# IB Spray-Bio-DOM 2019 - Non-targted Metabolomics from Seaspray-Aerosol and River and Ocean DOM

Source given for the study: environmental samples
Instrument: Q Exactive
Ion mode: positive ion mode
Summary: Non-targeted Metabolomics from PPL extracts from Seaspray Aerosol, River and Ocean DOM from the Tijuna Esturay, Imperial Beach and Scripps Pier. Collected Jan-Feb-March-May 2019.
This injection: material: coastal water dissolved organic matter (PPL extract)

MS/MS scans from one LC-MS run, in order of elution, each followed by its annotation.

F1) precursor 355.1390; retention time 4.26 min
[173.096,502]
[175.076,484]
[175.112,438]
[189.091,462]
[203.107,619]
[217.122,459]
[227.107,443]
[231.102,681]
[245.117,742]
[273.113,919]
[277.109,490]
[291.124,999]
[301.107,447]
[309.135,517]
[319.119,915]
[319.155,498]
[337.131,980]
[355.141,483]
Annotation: C17H23O8+; most likely C17H22O8 as [M+H]+. No structure assigned.
Peak assignments: m/z 173.096 C12H13O+; m/z 175.076 C11H11O2+; m/z 175.112 C12H15O+; m/z 189.091 C12H13O2+; m/z 203.107 C13H15O2+; m/z 217.122 C14H17O2+; m/z 227.107 C15H15O2+; m/z 231.102 C14H15O3+; m/z 245.117 C15H17O3+; m/z 273.113 C16H17O4+ (loss of CH6O4); m/z 291.124 C16H19O5+ (loss of CH2O2 + H2O); m/z 301.107 C17H17O5+ (loss of 3 H2O); m/z 319.119 C17H19O6+ (loss of 2 H2O); m/z 355.141 C17H23O8+ precursor

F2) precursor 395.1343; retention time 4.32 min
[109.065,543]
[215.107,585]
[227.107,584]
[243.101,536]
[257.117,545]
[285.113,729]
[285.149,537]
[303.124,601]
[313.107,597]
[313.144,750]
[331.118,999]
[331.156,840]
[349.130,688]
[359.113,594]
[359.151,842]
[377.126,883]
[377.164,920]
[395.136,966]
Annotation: C19H23O9+; most likely C19H22O9 as [M+H]+. No structure assigned.
Peak assignments: m/z 109.065 C7H9O+; m/z 215.107 C14H15O2+; m/z 227.107 C15H15O2+; m/z 243.101 C15H15O3+; m/z 257.117 C16H17O3+; m/z 285.113 C17H17O4+; m/z 313.107 C18H17O5+ (loss of CH6O4); m/z 331.118 C18H19O6+ (loss of CH2O2 + H2O); m/z 359.113 C19H19O7+ (loss of 2 H2O); m/z 395.136 C19H23O9+ precursor

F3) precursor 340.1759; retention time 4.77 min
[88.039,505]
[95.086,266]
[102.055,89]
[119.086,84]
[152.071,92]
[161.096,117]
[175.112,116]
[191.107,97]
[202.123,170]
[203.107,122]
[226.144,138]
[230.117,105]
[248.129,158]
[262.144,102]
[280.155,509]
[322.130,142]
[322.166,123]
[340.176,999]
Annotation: The ion is C17H26NO6+. Class: Carboxylic acids and derivatives.
Peak assignments: m/z 88.039 C3H6NO2+; m/z 95.086 C7H11+; m/z 102.055 C4H8NO2+; m/z 119.086 C9H11+; m/z 152.071 C8H10NO2+; m/z 161.096 C11H13O+; m/z 175.112 C12H15O+; m/z 191.107 C12H15O2+; m/z 202.123 C13H16NO+; m/z 203.107 C13H15O2+; m/z 226.144 C12H20NO3+; m/z 230.117 C14H16NO2+; m/z 248.129 C14H18NO3+ (loss of C3H8O3); m/z 262.144 C15H20NO3+ (loss of C2H6O3); m/z 280.155 C15H22NO4+ (loss of C2H4O2); m/z 322.166 C17H24NO5+ (loss of H2O); m/z 340.176 C17H26NO6+ precursor

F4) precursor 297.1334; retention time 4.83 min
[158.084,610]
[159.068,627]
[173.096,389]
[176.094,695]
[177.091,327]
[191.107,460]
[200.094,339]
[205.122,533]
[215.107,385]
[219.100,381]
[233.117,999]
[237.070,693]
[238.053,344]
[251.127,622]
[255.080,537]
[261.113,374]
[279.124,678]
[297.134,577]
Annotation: C15H21O6+; most likely C15H20O6 as [M+H]+. No structure assigned.
Peak assignments: m/z 173.096 C12H13O+; m/z 177.091 C11H13O2+; m/z 191.107 C12H15O2+; m/z 205.122 C13H17O2+ (loss of C2H4O4); m/z 215.107 C14H15O2+ (loss of CH6O4); m/z 233.117 C14H17O3+ (loss of CH2O2 + H2O); m/z 251.127 C14H19O4+ (loss of CH2O2); m/z 261.113 C15H17O4+ (loss of 2 H2O); m/z 279.124 C15H19O5+ (loss of H2O); m/z 297.134 C15H21O6+ precursor

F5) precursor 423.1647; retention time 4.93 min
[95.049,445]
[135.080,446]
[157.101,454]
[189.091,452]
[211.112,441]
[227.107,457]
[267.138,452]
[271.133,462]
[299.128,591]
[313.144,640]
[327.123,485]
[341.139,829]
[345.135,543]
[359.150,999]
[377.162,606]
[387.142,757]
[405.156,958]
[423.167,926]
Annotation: C21H27O9+; most likely C21H26O9 as [M+H]+. No structure assigned. Class: Prenol lipids.
Peak assignments: m/z 95.049 C6H7O+; m/z 135.080 C9H11O+; m/z 157.101 C12H13+; m/z 189.091 C12H13O2+; m/z 211.112 C15H15O+; m/z 227.107 C15H15O2+; m/z 267.138 C18H19O2+; m/z 271.133 C17H19O3+; m/z 299.128 C18H19O4+; m/z 313.144 C19H21O4+; m/z 327.123 C19H19O5+ (loss of C2H8O4); m/z 341.139 C20H21O5+ (loss of CH6O4); m/z 359.150 C20H23O6+ (loss of CH2O2 + H2O); m/z 405.156 C21H25O8+ (loss of H2O); m/z 423.167 C21H27O9+ precursor

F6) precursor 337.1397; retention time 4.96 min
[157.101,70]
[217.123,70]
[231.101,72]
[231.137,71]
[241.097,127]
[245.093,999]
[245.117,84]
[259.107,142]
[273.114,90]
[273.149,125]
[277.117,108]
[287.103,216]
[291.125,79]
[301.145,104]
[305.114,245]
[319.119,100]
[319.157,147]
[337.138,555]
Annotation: The ion is C16H21N2O6+.
Peak assignments: m/z 157.101 C12H13+; m/z 217.123 C14H17O2+; m/z 231.101 C14H15O3+; m/z 231.137 C15H19O2+; m/z 241.097 C14H13N2O2+ (loss of C2H8O4); m/z 245.093 C13H13N2O3+ (loss of C3H8O3); m/z 245.117 C15H17O3+ (loss of CH4N2O3); m/z 259.107 C14H15N2O3+ (loss of C2H6O3); m/z 287.103 C15H15N2O4+ (loss of CH6O2); m/z 305.114 C15H17N2O5+ (loss of CH4O); m/z 337.138 C16H21N2O6+ precursor

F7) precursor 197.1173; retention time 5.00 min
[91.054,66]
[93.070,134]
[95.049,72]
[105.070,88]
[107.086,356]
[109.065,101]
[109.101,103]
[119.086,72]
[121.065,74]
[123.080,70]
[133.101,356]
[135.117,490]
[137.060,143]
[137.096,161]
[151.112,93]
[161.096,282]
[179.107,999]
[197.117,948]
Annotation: Putatively Loliolide (C11H16O3, [M+H]+): O1C(=O)C=C2C(C)(C)CC(O)CC12C Isomers are not excluded. Belongs to Benzofurans.
Peak assignments: m/z 91.054 C7H7+; m/z 93.070 C7H9+; m/z 95.049 C6H7O+; m/z 105.070 C8H9+ (loss of C3H8O3); m/z 107.086 C8H11+ (loss of C3H6O3); m/z 109.065 C7H9O+ (loss of C4H8O2); m/z 109.101 C8H13+ (loss of C3H4O3); m/z 119.086 C9H11+ (loss of C2H6O3); m/z 121.065 C8H9O+ (loss of C3H8O2); m/z 123.080 C8H11O+ (loss of C3H6O2); m/z 133.101 C10H13+ (loss of CH2O2 + H2O); m/z 135.117 C10H15+ (loss of CH2O3); m/z 137.060 C8H9O2+ (loss of C3H8O); m/z 137.096 C9H13O+ (loss of C2H4O2); m/z 151.112 C10H15O+ (loss of CH2O2); m/z 161.096 C11H13O+ (loss of 2 H2O); m/z 179.107 C11H15O2+ (loss of H2O); m/z 197.117 C11H17O3+ precursor

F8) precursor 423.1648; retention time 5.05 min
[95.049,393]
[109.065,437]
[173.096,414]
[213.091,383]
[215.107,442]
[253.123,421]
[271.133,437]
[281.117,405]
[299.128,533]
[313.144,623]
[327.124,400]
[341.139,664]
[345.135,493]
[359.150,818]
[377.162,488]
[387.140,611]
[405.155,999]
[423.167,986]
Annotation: C21H27O9+; most likely C21H26O9 as [M+H]+. No structure assigned.
Peak assignments: m/z 95.049 C6H7O+; m/z 109.065 C7H9O+; m/z 173.096 C12H13O+; m/z 213.091 C14H13O2+; m/z 215.107 C14H15O2+; m/z 271.133 C17H19O3+; m/z 281.117 C18H17O3+; m/z 299.128 C18H19O4+; m/z 313.144 C19H21O4+; m/z 341.139 C20H21O5+ (loss of CH6O4); m/z 359.150 C20H23O6+ (loss of CH2O2 + H2O); m/z 405.155 C21H25O8+ (loss of H2O); m/z 423.167 C21H27O9+ precursor
